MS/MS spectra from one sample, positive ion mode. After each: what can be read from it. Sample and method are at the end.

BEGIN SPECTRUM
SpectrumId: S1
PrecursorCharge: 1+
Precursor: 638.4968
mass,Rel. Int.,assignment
93.070,14,C7H9+
147.118,16,
259.210,40,
275.204,23,
311.261,100,C22H33N+•
333.246,64,C24H31N+•
349.241,20,C24H31NO+•
465.365,39,
505.393,41,
587.473,41,
END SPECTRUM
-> The ion is C37H68NO7+. Retention 15.7 min.

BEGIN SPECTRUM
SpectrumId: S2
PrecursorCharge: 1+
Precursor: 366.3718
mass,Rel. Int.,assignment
83.087,5,C6H11+
95.086,5,C7H11+
97.102,7,C7H13+
111.116,7,C8H15+
135.116,5,C10H15+
149.134,6,C11H17+
331.337,11,C24H43+ (loss of H2O + NH3)
349.347,28,C24H45O+ (loss of NH3)
350.348,5,
366.375,100,C24H48NO+ precursor
END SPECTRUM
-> The ion is C24H48NO+. Class: Fatty Acyls. Retention 15.8 min.

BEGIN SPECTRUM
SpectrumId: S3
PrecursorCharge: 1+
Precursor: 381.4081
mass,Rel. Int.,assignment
71.087,16,
83.086,51,C6H11+
85.102,25,C6H13+
97.101,100,C7H13+
99.117,8,C7H15+
111.117,67,C8H15+
125.133,28,C9H17+
139.148,10,C10H19+
153.165,11,C11H21+
366.374,19,
END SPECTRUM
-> The ion is C26H53O+. Another ion of the same compound would help confirm this. Retention 15.9 min.

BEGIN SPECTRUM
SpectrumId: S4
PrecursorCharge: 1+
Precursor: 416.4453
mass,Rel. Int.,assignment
83.086,32,C6H11+
85.102,25,C6H13+
97.102,92,C7H13+
111.117,75,C8H15+
125.133,50,C9H17+
139.148,29,C10H19+
153.164,25,C11H21+
167.180,18,C12H23+
381.411,100,C26H53O+ (loss of H2O + NH3)
382.414,20,
END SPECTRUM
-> Ion C26H58NO2+, likely [M+NH4]+ of C26H54O2; structure open. Class: Fatty Acyls. Retention 15.9 min.

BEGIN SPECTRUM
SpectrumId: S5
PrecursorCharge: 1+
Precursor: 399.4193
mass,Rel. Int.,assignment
83.086,53,C6H11+
85.102,29,C6H13+
97.102,100,C7H13+
111.117,77,C8H15+
113.132,16,C8H17+
125.132,43,C9H17+
139.149,26,C10H19+
153.164,17,C11H21+
167.180,14,C12H23+
381.408,31,C26H53O+ (loss of H2O)
END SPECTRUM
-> Ion C26H55O2+, likely [M+H]+ of C26H54O2; structure open. Class: Fatty Acyls. Retention 15.9 min.
Possible structures for C26H54O2 [M+H]+ (probability): hexacosane-1,14-diol, CCCCCCCCCCCCC(O)CCCCCCCCCCCCCO (7%) | hexacosane-1,13-diol, CCCCCCCCCCCCCC(O)CCCCCCCCCCCCO (6%) | CCCCCCCCCCCCCCC(O)CCCCCCCCCCCO (5%) | hexacosane-1,16-diol, CCCCCCCCCCC(O)CCCCCCCCCCCCCCCO (4%) | 1,26-Hexacosanediol, OCCCCCCCCCCCCCCCCCCCCCCCCCCO (4%) | something else (74%)

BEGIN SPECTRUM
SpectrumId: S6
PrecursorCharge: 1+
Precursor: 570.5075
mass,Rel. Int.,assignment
262.255,20,
263.242,11,
272.259,10,C16H34NO2+
280.266,44,C18H34NO+
298.275,20,C18H36NO2+
314.267,9,C18H36NO3+
534.483,15,
552.502,100,C34H66NO4+ (loss of H2O)
553.504,17,
570.510,87,C34H68NO5+ precursor
END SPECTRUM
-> Ion C34H68NO5+, likely [M+H]+ of C34H67NO5; structure open. Retention 15.9 min.

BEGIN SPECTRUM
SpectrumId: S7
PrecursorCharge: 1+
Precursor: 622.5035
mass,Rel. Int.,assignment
133.101,13,C10H13+
147.117,13,C11H15+
241.196,19,C18H25+
259.206,58,C18H27O+
311.258,81,C19H35O3+
333.243,100,C21H33O3+
334.245,10,
569.461,21,C37H61O4+ (loss of 2 H2O + NH3)
587.467,48,C37H63O5+ (loss of H2O + NH3)
588.473,10,
END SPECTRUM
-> The ion is C37H68NO6+. Class: Glycerolipids. Retention 15.9 min.

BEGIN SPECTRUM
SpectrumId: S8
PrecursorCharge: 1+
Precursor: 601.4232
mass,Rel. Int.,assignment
119.086,55,C9H11+
121.101,43,C9H13+
145.101,45,C11H13+
159.118,43,C12H15+
163.112,53,C11H15O+
177.167,44,
181.122,95,C11H17O2+
203.180,44,C15H23+
329.248,54,C22H33O2+
421.311,100,C29H41O2+
END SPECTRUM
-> The ion is C40H57O4+. Class: Prenol lipids. Retention 16.0 min.

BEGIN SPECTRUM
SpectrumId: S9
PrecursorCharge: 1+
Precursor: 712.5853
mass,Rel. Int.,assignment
93.071,58,C7H9+
95.085,76,C7H11+
107.085,80,C8H11+
109.101,94,C8H13+
121.102,81,C9H13+
135.116,100,C10H15+
149.132,61,C11H17+
159.116,70,C12H15+
161.134,75,C12H17+
175.147,59,C13H19+
END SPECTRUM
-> The ion is C45H78NO5+. Retention 16.0 min.

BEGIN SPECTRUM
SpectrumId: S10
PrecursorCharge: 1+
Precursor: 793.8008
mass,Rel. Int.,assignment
97.101,3,
109.101,2,
111.116,2,
123.117,2,
141.128,7,C9H17O+
361.383,4,
379.395,41,C26H51O+
380.397,7,
397.406,100,C26H53O2+
398.408,16,
END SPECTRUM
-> The ion is C52H105O4+. Class: Fatty Acyls. Retention 16.1 min.

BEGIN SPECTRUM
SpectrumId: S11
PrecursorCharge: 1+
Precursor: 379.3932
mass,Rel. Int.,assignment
81.070,13,C6H9+
95.086,14,C7H11+
97.101,18,C7H13+
109.101,17,C8H13+
111.117,12,C8H15+
123.117,18,C9H15+
141.127,59,C9H17O+
169.159,9,C11H21O+
361.382,20,C26H49+ (loss of H2O)
379.394,100,C26H51O+ precursor
END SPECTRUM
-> The ion is C26H51O+. Possibly an in-source product of S10. Retention 16.1 min.

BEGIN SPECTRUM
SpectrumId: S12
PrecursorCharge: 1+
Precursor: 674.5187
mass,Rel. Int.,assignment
161.060,17,C10H9O2+
193.119,18,
239.235,15,C16H31O+
267.161,48,C18H21NO+•
313.273,100,C19H37O3+
314.274,15,
401.251,23,C21H37O7+
461.400,13,
467.373,18,C28H51O5+
505.390,21,
END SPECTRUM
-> The ion is C37H72NO9+. Retention 16.2 min.

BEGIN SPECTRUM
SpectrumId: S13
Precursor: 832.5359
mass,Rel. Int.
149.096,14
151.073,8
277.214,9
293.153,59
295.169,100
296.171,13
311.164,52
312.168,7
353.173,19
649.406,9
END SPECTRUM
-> Not annotated. Retention 16.3 min.

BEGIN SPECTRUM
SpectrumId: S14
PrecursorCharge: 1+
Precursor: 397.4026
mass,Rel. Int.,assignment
83.087,8,
97.101,11,C7H13+
109.102,16,C8H13+
123.116,14,C9H15+
141.127,8,C9H17O+
239.235,17,C16H31O+
361.381,14,C26H49+ (loss of 2 H2O)
379.392,100,C26H51O+ (loss of H2O)
380.392,11,
397.401,13,C26H53O2+ precursor
END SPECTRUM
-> The ion is C26H53O2+. Class: Fatty Acyls. Retention 16.4 min.

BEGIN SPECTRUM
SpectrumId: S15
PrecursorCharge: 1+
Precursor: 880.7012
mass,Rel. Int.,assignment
93.069,63,C7H9+
95.085,73,C7H11+
107.085,76,C8H11+
119.084,69,C9H11+
121.101,93,C9H13+
135.117,88,C10H15+
147.116,78,C11H15+
149.131,74,
159.116,77,C12H15+
161.132,100,C12H17+
END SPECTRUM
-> Ion formula probably C55H94NO7+. Retention 16.6 min.

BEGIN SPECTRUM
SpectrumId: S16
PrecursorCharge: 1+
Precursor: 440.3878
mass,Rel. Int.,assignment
173.132,93,C13H17+
203.143,40,C14H19O+
207.208,20,
217.157,19,C15H21O+
259.204,95,C18H27O+
337.287,54,C25H37+
405.350,32,C30H45+ (loss of H2O + NH3)
423.361,100,C30H47O+ (loss of NH3)
424.364,19,
440.385,53,C30H50NO+ precursor
END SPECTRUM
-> Ion formula probably C30H50NO+. Retention 16.6 min.

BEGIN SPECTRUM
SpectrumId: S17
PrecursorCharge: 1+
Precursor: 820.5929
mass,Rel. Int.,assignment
261.221,18,C18H29O+
289.251,17,C20H33O+
335.257,100,C21H35O3+
336.261,12,
337.273,14,C21H37O3+
363.288,83,C23H39O3+
364.291,12,
623.504,20,C41H67O4+
641.514,84,C41H69O5+
642.517,22,
END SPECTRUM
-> Head-group and chain ions give monogalactosyldiacylglycerol: MGDG 18:3_20:3, C47H78O10, [M+NH4]+. Chain lengths come from the fragments; sn-positions and double-bond positions are open. Retention 16.6 min.

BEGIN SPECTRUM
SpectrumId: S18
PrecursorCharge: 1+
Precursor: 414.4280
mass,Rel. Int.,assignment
95.085,9,C7H11+
109.101,9,C8H13+
111.116,6,C8H15+
123.116,7,C9H15+
267.269,8,
361.380,6,C26H49+ (loss of 2 H2O + NH3)
379.392,100,C26H51O+ (loss of H2O + NH3)
380.394,19,
397.405,41,C26H53O2+ (loss of NH3)
398.406,7,
END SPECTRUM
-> Ion C26H56NO2+, likely [M+NH4]+ of C26H52O2; structure open. Retention 16.6 min.

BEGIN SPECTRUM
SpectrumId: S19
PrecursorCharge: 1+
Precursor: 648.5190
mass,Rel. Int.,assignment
179.141,29,
261.221,24,C18H29O+
277.214,41,C18H29O2+
279.230,21,C18H31O2+
335.258,100,C21H35O3+
337.271,79,C21H37O3+
351.253,44,C21H35O4+
353.267,52,C21H37O4+
613.480,92,C39H65O5+ (loss of H2O + NH3)
614.478,24,C38H64NO5+ (loss of CH6O)
END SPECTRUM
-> The ion is C39H70NO6+. Retention 16.7 min.

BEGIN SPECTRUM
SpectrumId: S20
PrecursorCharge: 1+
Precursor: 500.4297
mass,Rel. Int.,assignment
95.085,3,
97.101,6,C7H13+
109.100,6,C8H13+
111.115,4,
141.127,12,C9H17O+
361.382,7,C26H49+
379.391,61,C26H51O+
380.392,9,
483.403,100,C29H55O5+ (loss of NH3)
484.405,19,
END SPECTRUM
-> Ion C29H58NO5+, likely [M+NH4]+ of C29H54O5; structure open. Retention 16.7 min.

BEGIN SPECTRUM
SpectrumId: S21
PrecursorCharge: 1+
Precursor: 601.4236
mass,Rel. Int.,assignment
109.101,33,C8H13+
121.100,19,
123.117,19,C9H15+
151.110,15,
165.127,100,C11H17O+
221.154,18,C14H21O2+
307.223,15,
313.271,18,
335.256,17,C21H35O3+
601.422,26,C40H57O4+ precursor
END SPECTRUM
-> The ion is C40H57O4+. Class: Prenol lipids. Retention 16.7 min.

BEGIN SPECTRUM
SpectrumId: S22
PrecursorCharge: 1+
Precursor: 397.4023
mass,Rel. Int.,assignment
95.084,10,C7H11+
97.100,6,C7H13+
109.100,11,
111.115,6,
123.116,6,C9H15+
137.130,6,
295.299,11,C20H39O+
379.393,100,C26H51O+ (loss of H2O)
380.395,14,
397.403,10,C26H53O2+ precursor
END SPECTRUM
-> Ion C26H53O2+, likely [M+H]+ of C26H52O2; structure open. Class: Fatty Acyls. Retention 16.9 min.
Possible structures for C26H52O2 [M+H]+ (probability): CCCCCCCCCCCCCCCCCCCC(=O)CCCCCCO (in silico) (7%) | CCCCCCCCCCCCCCCCCCCC(=O)CC(O)CCCC (in silico) (3%) | something else (90%)

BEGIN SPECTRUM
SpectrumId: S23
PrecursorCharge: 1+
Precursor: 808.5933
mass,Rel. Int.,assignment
261.219,19,
335.257,100,C21H35O3+
336.257,9,
337.272,8,C21H37O3+
349.272,8,C22H37O3+
351.288,95,C22H39O3+
352.290,12,
611.501,27,C40H67O4+
629.512,96,C40H69O5+
630.514,27,
END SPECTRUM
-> Formula only (level 4): ion C46H82NO10+; adduct uncertain. Retention 16.9 min.

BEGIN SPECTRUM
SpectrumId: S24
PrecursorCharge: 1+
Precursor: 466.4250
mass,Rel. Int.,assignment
153.090,17,C9H13O2+
403.391,46,C28H51O+ (loss of CH5NO2)
405.370,100,C27H49O2+ (loss of C2H7NO)
406.373,34,
407.379,14,
413.376,16,C29H49O+ (loss of 2 H2O + NH3)
431.386,68,C29H51O2+ (loss of H2O + NH3)
432.391,17,
449.397,57,C29H53O3+ (loss of NH3)
450.398,12,
END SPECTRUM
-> Ion formula probably C29H56NO3+. Retention 17.0 min.

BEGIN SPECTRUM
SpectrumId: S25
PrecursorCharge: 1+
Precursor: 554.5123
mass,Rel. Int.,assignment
135.117,6,C10H15+
257.211,8,C15H29O3+
258.214,6,
264.267,9,C18H34N+
272.254,12,
282.278,17,C18H36NO+
518.494,6,C34H64NO2+ (loss of 2 H2O)
536.501,100,C34H66NO3+ (loss of H2O)
537.506,20,
554.511,78,C34H68NO4+ precursor
END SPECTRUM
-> Ion C34H68NO4+, likely [M+H]+ of C34H67NO4; structure open. Class: Sphingolipids. Retention 17.0 min.

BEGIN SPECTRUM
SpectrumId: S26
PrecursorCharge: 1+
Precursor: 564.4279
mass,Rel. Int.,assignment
102.984,12,C3H3O2S+
120.995,100,C3H5O3S+
167.178,9,
169.192,8,
193.015,65,C6H9O5S+
211.026,29,C6H11O6S+
289.182,39,C15H29O3S+
361.201,12,
379.213,19,C18H35O6S+
547.398,18,
END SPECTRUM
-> Ion C30H62NO6S+, likely [M+NH4]+ of C30H58O6S; structure open. Class: Carboxylic acids and derivatives. Retention 17.0 min.
Possible structures for C30H58O6S [M+NH4]+ (probability): Propanoic acid, 3,3'-sulfonylbis-, didodecyl ester, CCCCCCCCCCCCOC(=O)CCS(=O)(=O)CCC(=O)OCCCCCCCCCCCC (50%) | CC(C)CCCCCCCCCOC(=O)CCS(=O)(=O)CCC(=O)OCCCCCCCCCC(C)C (in silico) (4%) | something else (46%)

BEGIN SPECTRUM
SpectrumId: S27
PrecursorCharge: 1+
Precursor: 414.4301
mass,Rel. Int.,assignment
85.100,1,
95.085,2,
109.100,1,
379.391,100,C26H51O+ (loss of H2O + NH3)
380.393,21,
397.400,21,
398.405,4,
END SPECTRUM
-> Ion C26H56NO2+, likely [M+NH4]+ of C26H52O2; structure open. Retention 17.3 min.

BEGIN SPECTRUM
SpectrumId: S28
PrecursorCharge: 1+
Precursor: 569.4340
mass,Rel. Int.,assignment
109.100,100,C8H13+
119.084,14,
121.100,11,C9H13+
127.111,29,C8H15O+
147.115,12,
157.099,10,
177.162,18,
203.178,18,C15H23+
221.152,13,
569.431,23,C40H57O2+ precursor
END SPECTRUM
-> Ion C40H57O2+, likely [M+H]+ of C40H56O2; structure open. Class: Prenol lipids. Retention 17.3 min.
Possible structures for C40H56O2 [M+H]+ (probability): Zeaxanthin, CC(C=CC=C(C)C=CC1=C(C)CC(O)CC1(C)C)=CC=CC=C(C)C=CC=C(C)C=CC1=C(C)CC(O)CC1(C)C (30%) | CC(C=CC=C(C)C=CC1=C(C)CCCC1(C)C)=CC=CC=C(C)C=CC=C(C)C1=CC2C(C)(C)CC(O)CC2(C)O1 (5%) | Cryptocapsin, CC(C=CC=C(C)C=CC(=O)C1(C)CC(O)CC1(C)C)=CC=CC=C(C)C=CC=C(C)C=CC1=C(C)CCCC1(C)C (4%) | something else (61%)

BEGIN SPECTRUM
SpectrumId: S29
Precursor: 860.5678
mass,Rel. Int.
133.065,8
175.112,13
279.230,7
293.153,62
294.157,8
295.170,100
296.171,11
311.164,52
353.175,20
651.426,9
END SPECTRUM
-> Unassigned. Retention 17.4 min.

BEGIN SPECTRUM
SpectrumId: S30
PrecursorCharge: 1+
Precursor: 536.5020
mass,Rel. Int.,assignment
250.253,4,
262.253,99,C18H32N+
263.257,12,
264.269,9,C18H34N+
280.262,14,C18H34NO+
500.484,12,C34H62NO+ (loss of 2 H2O)
501.486,4,
518.493,100,C34H64NO2+ (loss of H2O)
519.496,22,
536.502,9,C34H66NO3+ precursor
END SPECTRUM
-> The ion is C34H66NO3+. Class: Sphingolipids. Retention 17.4 min.

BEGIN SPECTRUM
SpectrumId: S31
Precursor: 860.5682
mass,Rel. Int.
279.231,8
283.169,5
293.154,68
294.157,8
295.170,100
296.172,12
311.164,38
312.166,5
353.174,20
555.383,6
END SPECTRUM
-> Not annotated. Retention 17.4 min.

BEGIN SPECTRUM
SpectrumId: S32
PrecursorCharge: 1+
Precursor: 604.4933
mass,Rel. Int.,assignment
95.085,10,C7H11+
147.118,7,C11H15+
261.222,22,C18H29O+
309.242,92,C19H33O3+
310.247,11,
335.258,100,C21H35O3+
336.259,9,
337.274,12,C21H37O3+
569.458,32,C37H61O4+ (loss of H2O + NH3)
587.467,14,C37H63O5+ (loss of NH3)
END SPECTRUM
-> Head-group and chain ions give diacylglycerol: DG 16:2_18:3, C37H62O5, [M+NH4]+. Retention 17.4 min.

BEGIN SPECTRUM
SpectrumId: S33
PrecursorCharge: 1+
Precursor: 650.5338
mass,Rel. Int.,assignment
95.085,12,C7H11+
227.127,13,C12H19O4+
279.229,25,
335.258,10,C21H35O3+
337.272,100,C21H37O3+
338.277,11,
351.253,10,C21H35O4+
353.268,51,C21H37O4+
615.498,41,C39H67O5+ (loss of H2O + NH3)
616.498,8,C38H66NO5+ (loss of CH6O)
END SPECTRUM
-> Ion C39H72NO6+, likely [M+NH4]+ of C39H68O6; structure open. Retention 17.4 min.

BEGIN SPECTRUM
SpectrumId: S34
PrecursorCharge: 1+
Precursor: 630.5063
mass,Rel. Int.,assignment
95.086,13,C7H11+
121.102,11,C9H13+
135.115,12,
261.221,33,C18H29O+
335.258,100,C21H35O3+
336.262,13,
337.270,12,
595.471,52,C39H63O4+ (loss of H2O + NH3)
596.477,14,
613.480,15,C39H65O5+ (loss of NH3)
END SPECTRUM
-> diacylglycerol; DG 18:3_18:3; C39H64O5; [M+NH4]+. Retention 17.5 min.

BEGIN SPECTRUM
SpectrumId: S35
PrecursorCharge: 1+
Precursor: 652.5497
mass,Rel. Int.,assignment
133.102,18,C10H13+
147.117,24,C11H15+
241.193,20,
259.205,98,C18H27O+
333.242,100,C21H33O3+
341.304,100,C21H41O3+
342.306,17,
599.504,22,C39H67O4+ (loss of 2 H2O + NH3)
617.514,74,C39H69O5+ (loss of H2O + NH3)
618.511,16,C38H68NO5+ (loss of CH6O)
END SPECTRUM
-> Ion formula probably C39H74NO6+. Retention 17.6 min.

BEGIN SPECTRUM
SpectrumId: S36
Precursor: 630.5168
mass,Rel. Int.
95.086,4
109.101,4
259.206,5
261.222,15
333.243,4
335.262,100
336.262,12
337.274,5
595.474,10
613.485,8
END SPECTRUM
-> No confident match or formula. Retention 17.6 min.

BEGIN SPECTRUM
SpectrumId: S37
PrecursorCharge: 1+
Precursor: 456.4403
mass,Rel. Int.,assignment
97.101,6,C7H13+
111.116,5,C8H15+
123.117,6,C9H15+
141.127,19,C9H17O+
361.384,9,C26H49+ (loss of C2H9NO3)
379.394,83,C26H51O+ (loss of C2H7NO2)
380.397,16,
397.404,6,C26H53O2+ (loss of C2H5NO)
439.416,100,C28H55O3+ (loss of NH3)
440.418,21,
END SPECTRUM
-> The ion is C28H58NO3+. Class: Fatty Acyls. Retention 17.7 min.

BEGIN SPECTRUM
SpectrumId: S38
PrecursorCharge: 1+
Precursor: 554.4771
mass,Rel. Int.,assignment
257.212,100,C15H29O3+
263.237,7,C18H31O+
283.226,90,C17H31O3+
284.230,6,
311.258,74,C19H35O3+
312.259,8,
337.274,77,C21H37O3+
338.280,12,
519.441,73,C33H59O4+ (loss of H2O + NH3)
520.447,17,
END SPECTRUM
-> diacylglycerol; DG 30:2; C33H60O5; [M+NH4]+. Only the total of carbons and double bonds is known. Retention 17.7 min.

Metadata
Sample origin: Euphorbia cyparissias
Instrument: Maxis II q-TOF
Preparation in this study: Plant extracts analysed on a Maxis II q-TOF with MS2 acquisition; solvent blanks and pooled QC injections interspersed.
Title: Various plant parts
